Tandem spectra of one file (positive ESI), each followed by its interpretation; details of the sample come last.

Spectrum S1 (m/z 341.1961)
# LARGE
115.0394 [C5H7O3+], 149.0598 [C9H9O2+], 165.0912 [C10H13O2+], 207.1013 [C12H15O3+], 235.0965, 263.1649 [C16H23O3+ (loss of C2H6O3)], 267.1227 [C14H19O5+ (loss of C4H10O)], 291.1595 [C17H23O4+ (loss of CH6O2)], 323.1862 [C18H27O5+ (loss of H2O)]
# SMALL
83.0499 [C5H7O+], 95.0862 [C7H11+], 107.0497 [C7H7O+], 107.0861 [C8H11+], 111.0810 [C7H11O+], 119.0861 [C9H11+], 121.1015 [C9H13+], 133.1016 [C10H13+], 143.0858 [C11H11+], 145.1012 [C11H13+], 147.0812 [C10H11O+], 149.0966 [C10H13O+], 157.1008 [C12H13+], 161.0966 [C11H13O+], 163.1124 [C11H15O+], 171.1171 [C13H15+], 175.0756 [C11H11O2+], 179.1071 [C11H15O2+], 189.0904, 193.0861 [C11H13O3+], 203.1072, 217.0860, 245.1538 [C16H21O2+ (loss of C2H8O4)], 249.1103, 273.1491 [C17H21O3+ (loss of CH8O3)], 281.1761 [C16H25O4+ (loss of C2H4O2)], 295.1927
Composition C18H29O6+; not identified further. (p = 0.99). Retention 9.3 min.

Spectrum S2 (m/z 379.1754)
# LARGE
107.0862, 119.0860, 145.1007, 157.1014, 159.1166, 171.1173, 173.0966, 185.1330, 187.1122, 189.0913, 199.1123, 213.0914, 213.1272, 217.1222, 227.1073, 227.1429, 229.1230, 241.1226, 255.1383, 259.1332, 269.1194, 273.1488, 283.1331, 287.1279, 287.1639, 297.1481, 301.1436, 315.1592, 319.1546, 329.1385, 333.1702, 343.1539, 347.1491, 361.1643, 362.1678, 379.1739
No annotation. Retention 7.4 min.

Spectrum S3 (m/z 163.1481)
# LARGE
79.0549 [C6H7+ (loss of C6H12)], 81.0707 [C6H9+ (loss of C6H10)], 91.0548 [C7H7+ (loss of C5H12)], 93.0703 [C7H9+ (loss of C5H10)], 95.0861 [C7H11+ (loss of C5H8)], 105.0340, 105.0704 [C8H9+ (loss of C4H10)], 107.0860 [C8H11+ (loss of C4H8)], 117.0704, 121.1012 [C9H13+ (loss of C3H6)], 131.0857, 135.0807, 135.1173 [C10H15+ (loss of C2H4)], 145.0653, 145.1014, 163.1483 [precursor]
# SMALL
78.9977, 83.0864 [C6H11+ (loss of C6H8)], 95.0493, 96.9138, 107.0498, 107.1330, 115.0541, 119.0858 [C9H11+ (loss of C3H8)], 121.0649, 129.0564, 135.0441, 139.9826, 140.0306
Composition C12H19+; not identified further. (p = 0.98). Retention 9.1 min.

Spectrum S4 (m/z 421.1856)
# LARGE
107.0861 [C8H11+], 109.0651 [C7H9O+], 119.0857 [C9H11+], 123.0807 [C8H11O+], 131.0859 [C10H11+], 135.0806 [C9H11O+], 157.1013 [C12H13+], 161.0962 [C11H13O+], 162.0548, 171.1166 [C13H15+], 183.1167 [C14H15+], 187.1121 [C13H15O+], 199.1116 [C14H15O+], 209.1327 [C16H17+], 211.1120 [C15H15O+], 227.1068 [C15H15O2+], 241.1221 [C16H17O2+], 253.1227 [C17H17O2+], 255.1020 [C16H15O3+], 255.1386 [C17H19O2+], 269.1176 [C17H17O3+], 279.1380 [C19H19O2+], 283.1331 [C18H19O3+], 297.1490 [C19H21O3+], 311.1644 [C20H23O3+], 315.1593 [C19H23O4+], 325.1441 [C20H21O4+ (loss of C2H8O4)], 329.1757 [C20H25O4+ (loss of C2H4O4)], 339.1595 [C21H23O4+ (loss of CH6O4)], 343.1547 [C20H23O5+ (loss of C2H6O3)], 357.1704 [C21H25O5+ (loss of CH2O2 + H2O)], 375.1382, 375.1830, 385.1639, 403.1763 [C22H27O7+ (loss of H2O)], 404.1768
Likely formula C22H28O8 ([M+H]+, ion C22H29O8+). (p = 0.92). Retention 6.2 min.

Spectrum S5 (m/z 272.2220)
# LARGE
95.0860 [C7H11+], 177.1638 [C13H21+ (loss of C2H9NO3)], 194.1903 [C13H24N+ (loss of C2H6O3)], 240.1957 [C14H26NO2+ (loss of CH4O)]
# SMALL
81.0705 [C6H9+], 83.0862 [C6H11+], 93.0705 [C7H9+], 97.1017 [C7H13+], 107.0860 [C8H11+], 109.1014 [C8H13+], 121.1014 [C9H13+], 135.1168 [C10H15+], 138.1278 [C9H16N+], 187.1484 [C14H19+ (loss of CH11NO3)], 195.1744 [C13H23O+ (loss of C2H7NO2)], 209.1905 [C14H25O+ (loss of CH5NO2)], 222.1852 [C14H24NO+ (loss of CH6O2)], 255.1951 [C15H27O3+ (loss of NH3)]
Composition C15H30NO3+; not identified further. (p = 1.00). Retention 9.6 min.

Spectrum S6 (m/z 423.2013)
# LARGE
109.0651 [C7H9O+], 119.0862 [C9H11+], 123.0810 [C8H11O+], 133.1011 [C10H13+], 135.0805 [C9H11O+], 145.1013 [C11H13+], 147.0806 [C10H11O+], 157.1015 [C12H13+], 161.0958 [C11H13O+], 173.0963, 183.1169 [C14H15+], 187.1122 [C13H15O+], 197.1322 [C15H17+], 211.1125 [C15H15O+], 213.1268, 215.1068 [C14H15O2+], 227.1077 [C15H15O2+], 229.1225 [C15H17O2+], 241.1229 [C16H17O2+], 243.1008, 257.1172 [C16H17O3+], 271.1335 [C17H19O3+], 281.1526, 285.1490 [C18H21O3+], 299.1287, 299.1649 [C19H23O3+], 313.1435 [C19H21O4+], 317.1393 [C18H21O5+], 327.1601 [C20H23O4+ (loss of C2H8O4)], 341.1752 [C21H25O4+ (loss of CH6O4)], 345.1320, 359.1858 [C21H27O5+ (loss of CH2O2 + H2O)], 387.1810 [C22H27O6+ (loss of 2 H2O)], 388.1855, 405.1964, 406.2012 [C22H30O7+•]
Likely formula C22H30O8 ([M+H]+, ion C22H31O8+). Likely class: Prenol lipids. (p = 0.93). Retention 6.8 min.
Ranked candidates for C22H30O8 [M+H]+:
  0.14 Picrasin F, COC1=CC(C)C2CC3OC(=O)CC4(O)C(C)(O)C5OCOC5C(C2(C)C1=O)C34C
  0.86 something else

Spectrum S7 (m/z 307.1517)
# LARGE
95.0863 [C7H11+], 133.1012 [C10H13+], 145.1015 [C11H13+], 147.0805 [C10H11O+], 159.1168 [C12H15+], 173.0962, 173.1328 [C13H17+], 187.1119 [C13H15O+], 187.1482 [C14H19+], 215.1068 [C14H15O2+ (loss of CH9NaO3)], 229.1590, 247.1700, 261.1462 [C14H22NaO3+ (loss of CH2O2)], 261.1846, 289.1799, 289.2165, 307.1520 [precursor]
# SMALL
93.0704 [C7H9+], 107.0860 [C8H11+], 109.0651 [C7H9O+], 109.1017 [C8H13+], 119.0856 [C9H11+], 121.1015 [C9H13+], 131.0857 [C10H11+], 147.1172 [C11H15+], 149.0963 [C10H13O+], 157.1008 [C12H13+], 161.1326 [C12H17+], 185.1326 [C14H17+], 189.1273 [C13H17O+], 201.1641, 205.1229 [C13H17O2+], 215.1433 [C15H19O+ (loss of H5NaO4)], 231.1740, 247.1310 [C13H20NaO3+ (loss of C2H4O2)], 257.1542
Likely formula C15H24O5 ([M+Na]+, ion C15H24NaO5+). (p = 0.94). Retention 10.0 min.
Ranked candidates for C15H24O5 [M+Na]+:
  0.09 CC1CCC2C(C)C(O)OC3OCC4(C)CC1C32OO4
  0.06 Dihydroartemisinin, CC1CCC2C(C)C(O)OC3OC4(C)CCC1C32OO4
  0.85 something else

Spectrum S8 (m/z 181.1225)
# LARGE
95.0861 [C7H11+ (loss of C4H6O2)], 111.0809 [C7H11O+ (loss of C4H6O)], 135.1170 [C10H15+ (loss of CH2O2)], 153.1275 [C10H17O+ (loss of CO)], 181.1224 [precursor]
# SMALL
79.0549 [C6H7+], 81.0705 [C6H9+], 83.0498 [C5H7O+ (loss of C6H10O)], 83.0863 [C6H11+ (loss of C5H6O2)], 91.0546 [C7H7+ (loss of C4H10O2)], 93.0705 [C7H9+ (loss of C4H8O2)], 97.0654 [C6H9O+ (loss of C5H8O)], 105.0699 [C8H9+ (loss of C3H8O2)], 107.0860 [C8H11+ (loss of C3H6O2)], 109.0652 [C7H9O+ (loss of C4H8O)], 109.1017 [C8H13+ (loss of C3H4O2)], 119.0860 [C9H11+ (loss of C2H6O2)], 121.0651 [C8H9O+ (loss of C3H8O)], 121.1015 [C9H13+ (loss of C2H4O2)], 123.0807 [C8H11O+ (loss of C3H6O)], 125.0603 [C7H9O2+ (loss of C4H8)], 125.0965 [C8H13O+ (loss of C3H4O)], 135.0810 [C9H11O+ (loss of C2H6O)], 137.0960 [C9H13O+ (loss of C2H4O)], 137.1327 [C10H17+ (loss of CO2)], 139.0752 [C8H11O2+ (loss of C3H6)], 139.1122 [C9H15O+ (loss of C2H2O)], 163.1118 [C11H15O+ (loss of H2O)]
Composition C11H17O2+; not identified further. (p = 1.00). Retention 9.4 min.

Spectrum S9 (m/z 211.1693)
# LARGE
79.0550 [C6H7+], 81.0706 [C6H9+], 83.0862 [C6H11+], 91.0548 [C7H7+], 93.0705 [C7H9+], 95.0861 [C7H11+], 97.0652 [C6H9O+], 97.1017 [C7H13+], 105.0704 [C8H9+], 107.0860 [C8H11+], 109.1017 [C8H13+], 119.0859, 123.1174 [C9H15+ (loss of C4H8O2)], 133.1014 [C10H13+ (loss of C3H10O2)], 135.1170 [C10H15+ (loss of C3H8O2)], 137.0966 [C9H13O+ (loss of C4H10O)], 147.1170 [C11H15+ (loss of C2H8O2)], 149.1324 [C11H17+ (loss of C2H6O2)], 151.1481 [C11H19+ (loss of C2H4O2)], 175.1483 [C13H19+ (loss of 2 H2O)], 193.1593 [C13H21O+ (loss of H2O)], 211.1695 [precursor]
# SMALL
83.0496 [C5H7O+], 85.0654 [C5H9O+], 99.0810 [C6H11O+], 109.0651 [C7H9O+], 111.0812 [C7H11O+], 111.1175 [C8H15+], 121.1015 [C9H13+ (loss of C4H10O2)], 123.0801 [C8H11O+ (loss of C5H12O)], 151.0754, 151.1120 [C10H15O+ (loss of C3H8O)], 153.0913, 165.0912, 169.1017, 183.1159
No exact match. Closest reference: 3-hydroxylauric acid, CCCCCCCCCC(O)CC(=O)O ([M+H-H2O]+ 199.1693), shifted by +12.0000 (+C). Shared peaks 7, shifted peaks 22. Ion formula C13H23O2+. The formula is firmer than the structure. Retention 9.4 min.

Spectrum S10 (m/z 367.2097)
# LARGE
81.0705 [C6H9+], 93.0704 [C7H9+], 95.0860 [C7H11+], 105.0704 [C8H9+], 107.0860 [C8H11+], 109.0652 [C7H9O+], 109.1015 [C8H13+], 119.0860 [C9H11+], 121.1014 [C9H13+], 133.1012 [C10H13+], 145.1013 [C11H13+], 147.1171 [C11H15+], 157.1018 [C12H13+], 159.1177 [C12H15+], 161.0964 [C11H13O+], 163.1122 [C11H15O+], 165.0914 [C10H13O2+], 169.1015 [C13H13+], 171.1170 [C13H15+], 173.0961, 173.1328 [C13H17+], 175.1122 [C12H15O+], 179.1070 [C11H15O2+], 181.1226 [C11H17O2+], 187.0753 [C12H11O2+], 187.1117 [C13H15O+], 187.1492 [C14H19+], 201.0916 [C13H13O2+], 215.1079, 225.0922, 225.1278, 229.1229, 247.1335 [C15H19O3+], 257.1184, 271.1696 [C18H23O2+ (loss of C2H8O4)], 335.1035
Composition C20H31O6+; not identified further. Another ion of the same compound would help confirm this. (p = 0.92). Retention 9.6 min.

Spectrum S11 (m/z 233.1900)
# LARGE
111.0445, 121.0650 [C8H9O+], 177.1274 [C12H17O+ (loss of C4H8)], 233.1899 [precursor]
# SMALL
105.0700 [C8H9+], 107.0860 [C8H11+], 119.0858 [C9H11+], 129.0549, 131.0859 [C10H11+], 133.1011 [C10H13+], 145.1011 [C11H13+ (loss of C5H12O)], 149.0961 [C10H13O+ (loss of C6H12)], 159.0805, 159.1169 [C12H15+ (loss of C4H10O)], 161.0962 [C11H13O+ (loss of C5H12)], 173.0965, 173.1327 [C13H17+ (loss of C3H8O)], 175.1117 [C12H15O+ (loss of C4H10)], 177.0932, 187.1114, 187.1483 [C14H19+ (loss of C2H6O)], 191.1432 [C13H19O+ (loss of C3H6)], 205.1589 [C14H21O+ (loss of C2H4)], 215.1432, 217.1588 [C15H21O+ (loss of CH4)]
Composition C16H25O+; not identified further. (p = 1.00). Retention 9.9 min.

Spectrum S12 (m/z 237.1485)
# LARGE
81.0705 [C6H9+], 83.0861 [C6H11+], 85.0654, 91.0548 [C7H7+], 93.0706 [C7H9+], 95.0861 [C7H11+], 105.0704 [C8H9+], 107.0859 [C8H11+], 109.0652 [C7H9O+], 109.1017 [C8H13+], 111.0809, 119.0858 [C9H11+], 121.1014 [C9H13+], 123.0806 [C8H11O+], 131.0857 [C10H11+], 133.1013 [C10H13+], 135.0808 [C9H11O+], 135.1170 [C10H15+], 137.0963 [C9H13O+], 145.1011 [C11H13+ (loss of C3H8O3)], 147.1171 [C11H15+ (loss of C3H6O3)], 149.0963 [C10H13O+ (loss of C4H8O2)], 153.0911, 159.1169 [C12H15+ (loss of C2H6O3)], 161.1326 [C12H17+ (loss of C2H4O3)], 173.1329 [C13H17+ (loss of CH2O2 + H2O)], 175.1477 [C13H19+ (loss of CH2O3)], 177.1271 [C12H17O+ (loss of C2H4O2)], 177.1634, 179.1432 [C12H19O+ (loss of C2H2O2)], 191.1433 [C13H19O+ (loss of CH2O2)], 201.1638, 209.1543, 219.1384 [C14H19O2+ (loss of H2O)], 219.1752, 237.1478 [precursor]
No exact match. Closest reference: 6-Oxocativic acid, CC1=CC(=O)C2C(C)(C)CCCC2(C)C1CCC(C)CC(=O)O ([M+H]+ 321.2424), shifted by -84.0939 (-C6H12). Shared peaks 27, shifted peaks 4. That gives C14H20O3 ([M+H]+). The link is tentative. Retention 10.0 min.

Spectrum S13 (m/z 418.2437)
# LARGE
101.0601 [C5H9O2+], 111.0444 [C6H7O2+], 129.0548 [C6H9O3+], 147.0653 [C6H11O4+], 183.1017 [C10H15O3+], 201.1122 [C10H17O4+], 329.1594, 401.2175 [C20H33O8+ (loss of NH3)]
# SMALL
83.0497 [C5H7O+], 255.1593 [C14H23O4+]
Formula C20H32O8, ion [M+NH4]+. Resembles (AA-BD)2 cylic (O=C1CCCCC(=O)OCCCCOC(=O)CCCCC(=O)OCCCCO1) but not peak for peak; possibly an isomer. Retention 9.5 min.

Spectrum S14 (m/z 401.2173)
# LARGE
81.0704 [C6H9+], 83.0499 [C5H7O+], 93.0704 [C7H9+], 95.0859 [C7H11+], 101.0602 [C5H9O2+], 107.0858 [C8H11+], 109.0654 [C7H9O+], 111.0444 [C6H7O2+], 119.0859 [C9H11+], 121.1013 [C9H13+], 129.0548 [C6H9O3+], 147.0652 [C6H11O4+], 157.1012 [C12H13+], 171.1172 [C13H15+], 183.1019 [C10H15O3+], 201.1120 [C10H17O4+], 284.2584, 291.1959 [C18H27O3+], 383.2227, 401.2184 [precursor]
# SMALL
95.0499 [C6H7O+], 105.0705 [C8H9+], 109.1017 [C8H13+], 123.0809 [C8H11O+], 131.0859 [C10H11+], 133.1016 [C10H13+], 145.1017 [C11H13+], 159.1169 [C12H15+], 161.0964 [C11H13O+], 165.0917 [C10H13O2+], 183.1177 [C14H15+], 199.1486 [C15H19+], 225.1283, 255.1602 [C14H23O4+], 281.1543 [C19H21O2+], 295.1694
Composition C20H33O8+; not identified further. (p = 0.99). Retention 9.7 min.

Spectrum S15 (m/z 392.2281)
# LARGE
111.0443 [C6H7O2+], 149.0236 [C8H5O3+], 150.0268, 215.1279 [C11H19O4+], 375.1797
# SMALL
83.0498 [C5H7O+], 95.0861 [C7H11+], 115.0758 [C6H11O2+], 129.0550 [C6H9O3+], 143.0704 [C7H11O3+], 161.0810 [C7H13O4+], 211.1121 [C15H15O+], 237.1273, 255.1384, 269.1533, 283.1326, 297.1488, 297.1854, 315.1595, 329.1741, 329.2111, 343.1537, 343.1912, 357.1711, 357.2064, 375.2215
Likely formula C18H30O8 ([M+NH4]+, ion C18H34NO8+). (p = 0.96). Retention 9.6 min.

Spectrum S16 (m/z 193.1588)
# LARGE
81.0706 [C6H9+], 91.0549 [C7H7+], 93.0705 [C7H9+], 95.0861 [C7H11+ (loss of C6H10O)], 105.0704 [C8H9+ (loss of C5H12O)], 107.0860 [C8H11+ (loss of C5H10O)], 109.1016 [C8H13+ (loss of C5H8O)], 119.0858 [C9H11+ (loss of C4H10O)], 121.1016 [C9H13+ (loss of C4H8O)], 133.1014 [C10H13+ (loss of C3H8O)], 135.1169 [C10H15+ (loss of C3H6O)], 147.1171 [C11H15+ (loss of C2H6O)], 149.1327 [C11H17+ (loss of C2H4O)], 175.1483 [C13H19+ (loss of H2O)], 193.1588 [precursor]
# SMALL
79.0548 [C6H7+], 83.0864 [C6H11+], 85.0653 [C5H9O+], 97.0653 [C6H9O+ (loss of C7H12)], 99.0807 [C6H11O+ (loss of C7H10)], 109.0652 [C7H9O+ (loss of C6H12)], 111.0809 [C7H11O+ (loss of C6H10)], 123.0808 [C8H11O+ (loss of C5H10)], 137.0963 [C9H13O+ (loss of C4H8)]
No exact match. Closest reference: FA 14:1 ([M+H-H2O]+ 209.1900), shifted by -16.0313 (-CH4). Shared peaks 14, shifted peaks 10. That gives C13H21O+. The link is tentative. Retention 9.4 min.

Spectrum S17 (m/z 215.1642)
# LARGE
95.0861 [C7H11+], 137.1326 [C10H17+ (loss of C2H6O3)], 141.0910 [C8H13O2+ (loss of C4H10O)], 155.1431 [C10H19O+ (loss of C2H4O2)], 169.1590 [C11H21O+ (loss of CH2O2)], 197.1537 [C12H21O2+ (loss of H2O)]
# SMALL
81.0706 [C6H9+], 83.0862 [C6H11+], 113.0965 [C7H13O+], 123.0806, 151.1482 [C11H19+ (loss of CH2O2 + H2O)]
Likely formula C12H22O3 ([M+H]+, ion C12H23O3+). (p = 0.97). Retention 7.8 min.

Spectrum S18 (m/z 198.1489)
# LARGE
79.0548 [C6H7+], 81.0706 [C6H9+], 83.0862 [C6H11+], 93.0705 [C7H9+], 95.0862 [C7H11+], 97.0653 [C6H9O+], 100.0762 [C5H10NO+ (loss of C6H10O)], 107.0860 [C8H11+ (loss of C3H9NO2)], 111.0807 [C7H11O+ (loss of C4H9NO)], 111.1171 [C8H15+ (loss of C3H5NO2)], 114.0917 [C6H12NO+ (loss of C5H8O)], 135.1170 [C10H15+ (loss of CH5NO2)], 145.1013 [C11H13+ (loss of 2 H2O + NH3)], 152.1436 [C10H18N+ (loss of CH2O2)], 153.1277 [C10H17O+ (loss of CH3NO)], 170.1536 [C10H20NO+ (loss of CO)], 180.1385 [C11H18NO+ (loss of H2O)], 198.1490 [precursor]
# SMALL
82.0659 [C5H8N+], 83.0499 [C5H7O+], 86.0607 [C4H8NO+], 91.0547 [C7H7+], 96.0812 [C6H10N+], 109.1017 [C8H13+ (loss of C3H7NO2)], 110.0686, 121.1013 [C9H13+ (loss of C2H7NO2)], 124.0757 [C7H10NO+ (loss of C4H10O)], 137.0956 [C9H13O+ (loss of C2H7NO)], 138.0912 [C8H12NO+ (loss of C3H8O)], 152.1071 [C9H14NO+ (loss of C2H6O)], 163.1124 [C11H15O+ (loss of H2O + NH3)], 170.0812, 181.1225 [C11H17O2+ (loss of NH3)]
Composition C11H20NO2+; not identified further. (p = 1.00). Retention 7.4 min.

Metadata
Source given for the study: environmental samples
Instrument: Q Exactive
Study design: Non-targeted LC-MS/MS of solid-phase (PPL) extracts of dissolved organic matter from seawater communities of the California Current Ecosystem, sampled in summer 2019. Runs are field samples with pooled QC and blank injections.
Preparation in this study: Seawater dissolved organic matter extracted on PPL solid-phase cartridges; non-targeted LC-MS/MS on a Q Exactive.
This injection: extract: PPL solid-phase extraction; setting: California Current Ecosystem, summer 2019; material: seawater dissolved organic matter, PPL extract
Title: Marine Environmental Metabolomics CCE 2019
